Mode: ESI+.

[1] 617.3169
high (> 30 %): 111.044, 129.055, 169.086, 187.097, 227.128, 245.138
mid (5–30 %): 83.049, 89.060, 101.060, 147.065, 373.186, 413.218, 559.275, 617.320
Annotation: Composition C30H49O13+; not identified further. Retention time: 542 s.
Annotated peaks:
- 617.320: C30H49O13+ (precursor)
- 559.275: C27H43O12+ (C3H6O lost)
- 413.218: C21H33O8+
- 373.186: C18H29O8+
- 245.138: C12H21O5+
- 227.128: C12H19O4+
- 187.097: C9H15O4+
- 169.086: C9H13O3+
- 147.065: C6H11O4+
- 129.055: C6H9O3+
- 111.044: C6H7O2+
- 101.060: C5H9O2+
- 89.060: C4H9O2+
- 83.049: C5H7O+

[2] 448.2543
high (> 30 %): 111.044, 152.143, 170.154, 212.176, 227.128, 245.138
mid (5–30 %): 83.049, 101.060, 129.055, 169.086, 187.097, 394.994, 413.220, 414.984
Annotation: Composition C21H38NO9+; not identified further. Retention time: 552 s.
Annotated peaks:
- 245.138: C12H21O5+
- 227.128: C12H19O4+
- 187.097: C9H15O4+
- 170.154: C10H20NO+
- 169.086: C9H13O3+
- 152.143: C10H18N+
- 129.055: C6H9O3+
- 111.044: C6H7O2+
- 101.060: C5H9O2+
- 83.049: C5H7O+

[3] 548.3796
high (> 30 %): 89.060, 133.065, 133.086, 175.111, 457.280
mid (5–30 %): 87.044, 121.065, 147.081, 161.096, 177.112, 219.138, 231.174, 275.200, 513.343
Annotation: Likely formula C28H50O9 ([M+NH4]+, ion C28H54NO9+). Retention time: 535 s.
Annotated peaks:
- 513.343: C28H49O8+ (H2O + NH3 lost)
- 275.200: C18H27O2+
- 231.174: C16H23O+
- 219.138: C14H19O2+
- 177.112: C8H17O4+
- 175.111: C12H15O+
- 161.096: C11H13O+
- 147.081: C10H11O+
- 133.086: C6H13O3+
- 133.065: C9H9O+
- 121.065: C8H9O+
- 89.060: C4H9O2+
- 87.044: C4H7O2+

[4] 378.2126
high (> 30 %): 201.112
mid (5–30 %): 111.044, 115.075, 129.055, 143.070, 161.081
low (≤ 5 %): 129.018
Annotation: Likely formula C17H28O8 ([M+NH4]+, ion C17H32NO8+). Retention time: 554 s.
Annotated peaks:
- 201.112: C10H17O4+
- 161.081: C7H13O4+
- 143.070: C7H11O3+
- 129.055: C6H9O3+
- 129.018: C5H5O4+
- 115.075: C6H11O2+
- 111.044: C6H7O2+

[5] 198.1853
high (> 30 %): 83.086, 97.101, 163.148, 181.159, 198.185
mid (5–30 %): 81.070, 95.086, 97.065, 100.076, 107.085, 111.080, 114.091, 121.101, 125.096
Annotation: Composition C12H24NO+; not identified further. Retention time: 545 s.
Annotated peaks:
- 198.185: C12H24NO+ (precursor)
- 181.159: C12H21O+ (NH3 lost)
- 163.148: C12H19+ (H2O + NH3 lost)
- 125.096: C8H13O+ (C4H11N lost)
- 121.101: C9H13+ (C3H11NO lost)
- 114.091: C6H12NO+ (C6H12 lost)
- 111.080: C7H11O+ (C5H13N lost)
- 107.085: C8H11+ (C4H13NO lost)
- 100.076: C5H10NO+ (C7H14 lost)
- 97.101: C7H13+
- 97.065: C6H9O+
- 95.086: C7H11+
- 83.086: C6H11+
- 81.070: C6H9+

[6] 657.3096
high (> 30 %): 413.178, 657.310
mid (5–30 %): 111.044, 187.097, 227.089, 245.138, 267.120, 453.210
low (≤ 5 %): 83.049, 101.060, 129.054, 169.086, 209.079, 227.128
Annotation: Likely formula C30H50O14 ([M+Na]+, ion C30H50NaO14+). Retention time: 550 s.
Annotated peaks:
- 657.310: C30H50NaO14+ (precursor)
- 453.210: C21H34NaO9+
- 413.178: C18H30NaO9+
- 267.120: C12H20NaO5+
- 245.138: C12H21O5+
- 227.128: C12H19O4+
- 227.089: C9H16NaO5+
- 209.079: C9H14NaO4+
- 187.097: C9H15O4+
- 169.086: C9H13O3+
- 129.054: C6H9O3+
- 111.044: C6H7O2+
- 101.060: C5H9O2+
- 83.049: C5H7O+

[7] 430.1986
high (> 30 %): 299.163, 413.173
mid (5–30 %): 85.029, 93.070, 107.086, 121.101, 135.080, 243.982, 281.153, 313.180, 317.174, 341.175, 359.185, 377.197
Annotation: Likely formula C21H29ClO6 ([M+NH4]+, ion C21H33ClNO6+). Retention time: 541 s.
Annotated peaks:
- 413.173: C21H30ClO6+ (NH3 lost)
- 359.185: C18H30ClNO4+•
- 341.175: C18H28ClNO3+•
- 317.174: C19H25O4+
- 313.180: C20H25O3+
- 299.163: C19H23O3+
- 281.153: C19H21O2+
- 135.080: C9H11O+
- 121.101: C9H13+
- 107.086: C8H11+
- 93.070: C7H9+
- 85.029: C4H5O2+

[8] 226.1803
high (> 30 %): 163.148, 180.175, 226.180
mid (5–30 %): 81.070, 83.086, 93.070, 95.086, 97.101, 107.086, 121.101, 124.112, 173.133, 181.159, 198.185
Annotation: Level 3: related to the [M+H-H2O]+ ion of Brassylic acid, O=C(O)CCCCCCCCCCCC(=O)O, with +HN -O (-0.9840 Da). That gives C13H24NO2+. Most simply O replaced by NH (such as acid to amide), position undetermined. The formula is firmer than the structure. Retention time: 544 s.
Annotated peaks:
- 226.180: C13H24NO2+ (precursor)
- 181.159: C12H21O+ (CH3NO lost)
- 180.175: C12H22N+ (CH2O2 lost)
- 173.133: C13H17+ (2 H2O + NH3 lost)
- 163.148: C12H19+ (CH5NO2 lost)
- 124.112: C8H14N+
- 121.101: C9H13+
- 107.086: C8H11+
- 97.101: C7H13+
- 95.086: C7H11+
- 93.070: C7H9+
- 83.086: C6H11+
- 81.070: C6H9+

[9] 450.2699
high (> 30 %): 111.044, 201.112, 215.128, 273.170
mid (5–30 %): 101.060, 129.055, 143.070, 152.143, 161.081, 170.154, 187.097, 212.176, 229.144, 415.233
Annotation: Composition C21H40NO9+; not identified further. Retention time: 552 s.
Annotated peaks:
- 415.233: C21H35O8+ (H2O + NH3 lost)
- 273.170: C14H25O5+
- 229.144: C12H21O4+
- 215.128: C11H19O4+
- 201.112: C10H17O4+
- 187.097: C9H15O4+
- 170.154: C10H20NO+
- 161.081: C7H13O4+
- 152.143: C10H18N+
- 143.070: C7H11O3+
- 129.055: C6H9O3+
- 111.044: C6H7O2+
- 101.060: C5H9O2+

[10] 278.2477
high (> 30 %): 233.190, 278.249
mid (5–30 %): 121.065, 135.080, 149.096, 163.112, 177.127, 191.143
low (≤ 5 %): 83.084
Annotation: Composition C18H32NO+; not identified further. Retention time: 533 s.
Annotated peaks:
- 278.249: C18H32NO+ (precursor)
- 233.190: C16H25O+ (C2H7N lost)
- 191.143: C13H19O+ (C5H13N lost)
- 177.127: C12H17O+
- 163.112: C11H15O+
- 149.096: C10H13O+
- 135.080: C9H11O+
- 121.065: C8H9O+

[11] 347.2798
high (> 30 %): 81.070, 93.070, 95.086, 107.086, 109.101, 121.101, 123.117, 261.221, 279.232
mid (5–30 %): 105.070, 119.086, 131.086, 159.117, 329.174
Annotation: Likely formula C19H38O5 ([M+H]+, ion C19H39O5+). Class: Fatty Acyls. Retention time: 526 s.
Annotated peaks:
- 279.232: C18H31O2+ (CH8O3 lost)
- 261.221: C18H29O+ (CH10O4 lost)
- 159.117: C12H15+
- 131.086: C10H11+
- 123.117: C9H15+
- 121.101: C9H13+
- 119.086: C9H11+
- 109.101: C8H13+
- 107.086: C8H11+
- 105.070: C8H9+
- 95.086: C7H11+
- 93.070: C7H9+
- 81.070: C6H9+
Candidates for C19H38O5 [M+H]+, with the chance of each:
- methyl 9,10,18-trihydroxyoctadecanoate, COC(=O)CCCCCCCC(O)C(O)CCCCCCCCO, p=4%
- 9,18-dihydroxy-10-methoxyoctadecanoic acid, COC(CCCCCCCCO)C(O)CCCCCCCC(=O)O, p=4%
- 10,18-dihydroxy-9-methoxyoctadecanoic acid, COC(CCCCCCCC(=O)O)C(O)CCCCCCCCO, p=4%
- none of these, p=88%

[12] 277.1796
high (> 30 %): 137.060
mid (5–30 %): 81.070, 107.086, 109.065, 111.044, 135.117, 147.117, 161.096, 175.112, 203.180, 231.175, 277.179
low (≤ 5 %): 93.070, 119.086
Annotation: Composition C17H25O3+; not identified further. Retention time: 532 s.
Annotated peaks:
- 277.179: C17H25O3+ (precursor)
- 231.175: C16H23O+ (CH2O2 lost)
- 203.180: C15H23+ (C2H2O3 lost)
- 175.112: C12H15O+
- 161.096: C11H13O+
- 147.117: C11H15+
- 137.060: C8H9O2+
- 135.117: C10H15+
- 119.086: C9H11+
- 111.044: C6H7O2+
- 109.065: C7H9O+
- 107.086: C8H11+
- 93.070: C7H9+
- 81.070: C6H9+

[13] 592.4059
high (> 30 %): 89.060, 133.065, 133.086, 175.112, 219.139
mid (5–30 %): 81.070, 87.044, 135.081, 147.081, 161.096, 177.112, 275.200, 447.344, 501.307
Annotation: Likely formula C30H54O10 ([M+NH4]+, ion C30H58NO10+). Retention time: 537 s.
Annotated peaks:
- 275.200: C18H27O2+
- 219.139: C14H19O2+
- 177.112: C8H17O4+
- 175.112: C12H15O+
- 161.096: C11H13O+
- 147.081: C10H11O+
- 135.081: C9H11O+
- 133.086: C6H13O3+
- 133.065: C9H9O+
- 89.060: C4H9O2+
- 87.044: C4H7O2+
- 81.070: C6H9+

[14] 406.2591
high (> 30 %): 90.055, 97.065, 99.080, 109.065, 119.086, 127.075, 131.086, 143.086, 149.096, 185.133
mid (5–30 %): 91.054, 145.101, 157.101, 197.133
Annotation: Composition C23H36NO5+; not identified further. Retention time: 553 s.
Annotated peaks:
- 197.133: C15H17+
- 185.133: C14H17+
- 157.101: C12H13+
- 149.096: C10H13O+
- 145.101: C11H13+
- 143.086: C11H11+
- 131.086: C10H11+
- 127.075: C7H11O2+
- 119.086: C9H11+
- 109.065: C7H9O+
- 99.080: C6H11O+
- 97.065: C6H9O+
- 91.054: C7H7+
- 90.055: C3H8NO2+

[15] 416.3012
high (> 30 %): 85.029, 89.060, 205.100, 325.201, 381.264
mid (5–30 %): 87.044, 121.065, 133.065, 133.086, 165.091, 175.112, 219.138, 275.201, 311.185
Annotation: acylcarnitine; CAR 15:1;O2; C22H41NO6; [M+H]+. The places of the oxygens and of any double bond are not determined. Retention time: 526 s.
Annotated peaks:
- 381.264: C22H37O5+ (H2O + NH3 lost)
- 219.138: C14H19O2+
- 175.112: C12H15O+
- 165.091: C10H13O2+
- 133.065: C9H9O+
- 121.065: C8H9O+
- 87.044: C4H7O2+
- 85.029: C4H5O2+

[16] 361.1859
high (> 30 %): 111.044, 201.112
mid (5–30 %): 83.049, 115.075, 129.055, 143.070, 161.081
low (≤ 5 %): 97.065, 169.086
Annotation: Composition C17H29O8+; not identified further. Retention time: 551 s.
Annotated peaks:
- 201.112: C10H17O4+
- 161.081: C7H13O4+
- 143.070: C7H11O3+
- 129.055: C6H9O3+
- 115.075: C6H11O2+
- 111.044: C6H7O2+
- 97.065: C6H9O+
- 83.049: C5H7O+

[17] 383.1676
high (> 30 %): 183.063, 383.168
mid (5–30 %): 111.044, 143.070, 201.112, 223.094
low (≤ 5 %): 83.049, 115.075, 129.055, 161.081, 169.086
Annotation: Likely formula C17H28O8 ([M+Na]+, ion C17H28NaO8+). Retention time: 550 s.
Annotated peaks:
- 383.168: C17H28NaO8+ (precursor)
- 223.094: C10H16NaO4+
- 201.112: C10H17O4+
- 183.063: C7H12NaO4+
- 143.070: C7H11O3+
- 129.055: C6H9O3+
- 115.075: C6H11O2+
- 111.044: C6H7O2+

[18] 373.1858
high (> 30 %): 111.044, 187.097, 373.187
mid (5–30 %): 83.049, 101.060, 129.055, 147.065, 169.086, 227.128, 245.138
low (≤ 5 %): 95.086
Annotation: Composition C18H29O8+; not identified further. Retention time: 546 s.
Annotated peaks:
- 373.187: C18H29O8+ (precursor)
- 245.138: C12H21O5+
- 227.128: C12H19O4+
- 187.097: C9H15O4+
- 169.086: C9H13O3+
- 147.065: C6H11O4+
- 129.055: C6H9O3+
- 111.044: C6H7O2+
- 101.060: C5H9O2+
- 83.049: C5H7O+

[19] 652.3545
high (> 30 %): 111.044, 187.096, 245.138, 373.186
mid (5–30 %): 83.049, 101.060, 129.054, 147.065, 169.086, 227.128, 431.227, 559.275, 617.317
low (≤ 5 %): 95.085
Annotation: Likely formula C30H50O14 ([M+NH4]+, ion C30H54NO14+). Class: Carboxylic acids and derivatives. Retention time: 548 s.
Annotated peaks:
- 617.317: C30H49O13+ (H2O + NH3 lost)
- 559.275: C27H43O12+ (C3H11NO2 lost)
- 431.227: C21H35O9+
- 373.186: C18H29O8+
- 245.138: C12H21O5+
- 227.128: C12H19O4+
- 187.096: C9H15O4+
- 169.086: C9H13O3+
- 147.065: C6H11O4+
- 129.054: C6H9O3+
- 111.044: C6H7O2+
- 101.060: C5H9O2+
- 83.049: C5H7O+

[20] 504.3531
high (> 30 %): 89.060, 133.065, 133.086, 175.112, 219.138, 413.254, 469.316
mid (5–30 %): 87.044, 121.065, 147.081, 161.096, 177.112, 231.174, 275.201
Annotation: Likely formula C26H46O8 ([M+NH4]+, ion C26H50NO8+). Retention time: 533 s.
Annotated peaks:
- 469.316: C26H45O7+ (H2O + NH3 lost)
- 275.201: C18H27O2+
- 231.174: C16H23O+
- 219.138: C14H19O2+
- 177.112: C8H17O4+
- 175.112: C12H15O+
- 161.096: C11H13O+
- 147.081: C10H11O+
- 133.086: C6H13O3+
- 133.065: C9H9O+
- 121.065: C8H9O+
- 89.060: C4H9O2+
- 87.044: C4H7O2+

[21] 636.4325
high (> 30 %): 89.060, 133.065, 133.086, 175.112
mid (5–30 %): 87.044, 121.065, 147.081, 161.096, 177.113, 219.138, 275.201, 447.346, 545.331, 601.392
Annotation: Likely formula C32H58O11 ([M+NH4]+, ion C32H62NO11+). Retention time: 538 s.
Annotated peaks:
- 275.201: C18H27O2+
- 219.138: C14H19O2+
- 177.113: C8H17O4+
- 175.112: C12H15O+
- 161.096: C11H13O+
- 147.081: C10H11O+
- 133.086: C6H13O3+
- 133.065: C9H9O+
- 121.065: C8H9O+
- 89.060: C4H9O2+
- 87.044: C4H7O2+

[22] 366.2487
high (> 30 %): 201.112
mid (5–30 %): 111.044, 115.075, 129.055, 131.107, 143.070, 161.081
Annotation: Likely formula C17H32O7 ([M+NH4]+, ion C17H36NO7+). Retention time: 543 s.
Annotated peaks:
- 201.112: C10H17O4+
- 161.081: C7H13O4+
- 143.070: C7H11O3+
- 131.107: C7H15O2+
- 129.055: C6H9O3+
- 115.075: C6H11O2+
- 111.044: C6H7O2+

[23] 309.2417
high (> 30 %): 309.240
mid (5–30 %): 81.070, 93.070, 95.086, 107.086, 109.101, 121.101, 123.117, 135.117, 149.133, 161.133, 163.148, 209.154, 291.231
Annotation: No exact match. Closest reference: terpestacin, CC1=CCC2(C)C(=O)C(O)=C(C(C)CO)C2CC=C(C)C(O)CCC(C)=CCC1 ([M+H-H2O]+ 385.2737), shifted by -76.0313 (-C6H4). That gives C19H33O3+. The link is tentative. Retention time: 534 s.
Annotated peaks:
- 309.240: C19H33O3+ (precursor)
- 291.231: C19H31O2+ (H2O lost)
- 163.148: C12H19+
- 161.133: C12H17+
- 149.133: C11H17+
- 135.117: C10H15+
- 123.117: C9H15+
- 121.101: C9H13+
- 109.101: C8H13+
- 107.086: C8H11+
- 95.086: C7H11+
- 93.070: C7H9+
- 81.070: C6H9+

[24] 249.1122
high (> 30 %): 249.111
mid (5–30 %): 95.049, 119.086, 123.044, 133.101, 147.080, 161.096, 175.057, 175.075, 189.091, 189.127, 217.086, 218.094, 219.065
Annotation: Composition C14H17O4+; not identified further. Retention time: 531 s.
Annotated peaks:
- 249.111: C14H17O4+ (precursor)
- 219.065: C12H11O4+ (C2H6 lost)
- 218.094: C13H14O3+•
- 217.086: C13H13O3+ (CH4O lost)
- 189.091: C12H13O2+ (C2H4O2 lost)
- 175.075: C11H11O2+ (C3H6O2 lost)
- 161.096: C11H13O+ (C3H4O3 lost)
- 147.080: C10H11O+
- 133.101: C10H13+
- 123.044: C7H7O2+
- 119.086: C9H11+
- 95.049: C6H7O+

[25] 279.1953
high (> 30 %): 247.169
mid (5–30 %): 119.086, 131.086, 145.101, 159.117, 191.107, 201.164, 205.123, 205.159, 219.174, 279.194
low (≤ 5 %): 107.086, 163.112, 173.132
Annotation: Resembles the [M+H]+ spectrum of Methyl jasmonate (CCC=CCC1C(=O)CCC1CC(=O)OC, m/z 225.1485); the precursor differs by +C4H6. So [M+H]+ of C17H26O3. The scaffold is a hypothesis. Retention time: 550 s.
Annotated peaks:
- 279.194: C17H27O3+ (precursor)
- 247.169: C16H23O2+ (CH4O lost)
- 219.174: C15H23O+ (C2H4O2 lost)
- 205.159: C14H21O+ (C3H6O2 lost)
- 205.123: C13H17O2+ (C4H10O lost)
- 201.164: C15H21+ (C2H6O3 lost)
- 191.107: C12H15O2+ (C5H12O lost)
- 173.132: C13H17+
- 163.112: C11H15O+
- 159.117: C12H15+
- 145.101: C11H13+
- 131.086: C10H11+
- 119.086: C9H11+
- 107.086: C8H11+

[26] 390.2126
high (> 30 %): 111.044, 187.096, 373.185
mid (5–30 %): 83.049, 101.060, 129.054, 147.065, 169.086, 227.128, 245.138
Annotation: Composition C18H32NO8+; not identified further. Retention time: 539 s.
Annotated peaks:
- 373.185: C18H29O8+ (NH3 lost)
- 245.138: C12H21O5+
- 227.128: C12H19O4+
- 187.096: C9H15O4+
- 169.086: C9H13O3+
- 147.065: C6H11O4+
- 129.054: C6H9O3+
- 111.044: C6H7O2+
- 101.060: C5H9O2+
- 83.049: C5H7O+

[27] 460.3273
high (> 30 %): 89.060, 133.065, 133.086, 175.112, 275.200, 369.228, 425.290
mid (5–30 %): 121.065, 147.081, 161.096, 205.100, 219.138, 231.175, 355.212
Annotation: Likely formula C24H42O7 ([M+NH4]+, ion C24H46NO7+). Class: Benzene and substituted derivatives. Retention time: 530 s.
Annotated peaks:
- 425.290: C24H41O6+ (H2O + NH3 lost)
- 231.175: C16H23O+
- 219.138: C14H19O2+
- 175.112: C12H15O+
- 161.096: C11H13O+
- 147.081: C10H11O+
- 133.065: C9H9O+
- 121.065: C8H9O+

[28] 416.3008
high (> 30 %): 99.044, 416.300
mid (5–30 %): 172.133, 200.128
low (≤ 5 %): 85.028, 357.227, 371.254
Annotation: Composition C22H42NO6+; not identified further. Retention time: 557 s.
Annotated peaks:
- 416.300: C22H42NO6+ (precursor)
- 200.128: C10H18NO3+
- 172.133: C9H18NO2+
- 99.044: C5H7O2+

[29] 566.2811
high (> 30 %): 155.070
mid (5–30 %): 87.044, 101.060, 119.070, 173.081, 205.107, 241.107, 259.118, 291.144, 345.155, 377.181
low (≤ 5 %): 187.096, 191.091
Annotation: Likely formula C25H40O13 ([M+NH4]+, ion C25H44NO13+). Retention time: 558 s.
Annotated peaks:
- 377.181: C17H29O9+
- 345.155: C16H25O8+
- 291.144: C13H23O7+
- 259.118: C12H19O6+
- 241.107: C12H17O5+
- 205.107: C9H17O5+
- 187.096: C9H15O4+
- 173.081: C8H13O4+
- 155.070: C8H11O3+
- 119.070: C5H11O3+
- 101.060: C5H9O2+
- 87.044: C4H7O2+
Candidates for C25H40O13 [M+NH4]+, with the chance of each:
- COC(=O)CC(C)OC(=O)CC(C)OC(=O)CC(C)OC(=O)CC(C)OC(=O)CC(C)OC(=O)CC(C)O (in silico), p=16%
- none of these, p=84%

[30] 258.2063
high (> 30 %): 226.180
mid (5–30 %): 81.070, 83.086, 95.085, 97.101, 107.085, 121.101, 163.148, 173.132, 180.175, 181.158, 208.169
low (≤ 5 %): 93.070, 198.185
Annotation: Composition C14H28NO3+; not identified further. Retention time: 544 s.
Annotated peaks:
- 226.180: C13H24NO2+ (CH4O lost)
- 208.169: C13H22NO+ (CH6O2 lost)
- 198.185: C12H24NO+ (C2H4O2 lost)
- 181.158: C12H21O+ (C2H7NO2 lost)
- 180.175: C12H22N+ (C2H6O3 lost)
- 173.132: C13H17+ (CH11NO3 lost)
- 163.148: C12H19+ (C2H9NO3 lost)
- 121.101: C9H13+
- 107.085: C8H11+
- 97.101: C7H13+
- 95.085: C7H11+
- 93.070: C7H9+
- 83.086: C6H11+
- 81.070: C6H9+

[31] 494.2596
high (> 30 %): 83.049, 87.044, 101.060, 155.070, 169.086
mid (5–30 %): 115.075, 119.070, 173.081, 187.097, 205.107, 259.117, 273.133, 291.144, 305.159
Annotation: Likely formula C22H36O11 ([M+NH4]+, ion C22H40NO11+). Retention time: 549 s.
Annotated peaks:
- 305.159: C14H25O7+
- 291.144: C13H23O7+
- 273.133: C13H21O6+
- 259.117: C12H19O6+
- 205.107: C9H17O5+
- 187.097: C9H15O4+
- 173.081: C8H13O4+
- 169.086: C9H13O3+
- 155.070: C8H11O3+
- 119.070: C5H11O3+
- 115.075: C6H11O2+
- 101.060: C5H9O2+
- 87.044: C4H7O2+
- 83.049: C5H7O+

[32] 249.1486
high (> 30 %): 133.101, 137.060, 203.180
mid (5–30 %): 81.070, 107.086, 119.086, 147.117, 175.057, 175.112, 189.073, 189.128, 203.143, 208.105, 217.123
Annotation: Composition C15H21O3+; not identified further. Retention time: 555 s.
Annotated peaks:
- 217.123: C14H17O2+ (CH4O lost)
- 203.143: C14H19O+ (CH2O2 lost)
- 189.128: C13H17O+ (C2H4O2 lost)
- 175.112: C12H15O+ (C3H6O2 lost)
- 147.117: C11H15+
- 137.060: C8H9O2+
- 133.101: C10H13+
- 119.086: C9H11+
- 107.086: C8H11+
- 81.070: C6H9+

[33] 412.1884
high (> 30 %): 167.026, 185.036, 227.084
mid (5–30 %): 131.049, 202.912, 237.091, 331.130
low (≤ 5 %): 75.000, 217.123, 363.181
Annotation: Likely formula C21H27ClO5 ([M+NH4]+, ion C21H31ClNO5+). Retention time: 543 s.
Annotated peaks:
- 331.130: C16H24ClO5+ (C5H7N lost)
- 227.084: C12H16ClO2+
- 185.036: C9H10ClO2+
- 167.026: C9H8ClO+
- 131.049: C9H7O+
- 75.000: C3H4Cl+
Candidates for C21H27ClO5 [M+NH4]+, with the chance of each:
- CC(C)(c1ccc(OCC(O)CO)cc1)c1ccc(OCC(O)CCl)cc1, p=21%
- none of these, p=79%

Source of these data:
Source given for the study: environmental samples
MS platform: Q Exactive
Setting: coral reef, Moorea
Material: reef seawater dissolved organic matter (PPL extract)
Extract: solid-phase extraction (PPL)
Study: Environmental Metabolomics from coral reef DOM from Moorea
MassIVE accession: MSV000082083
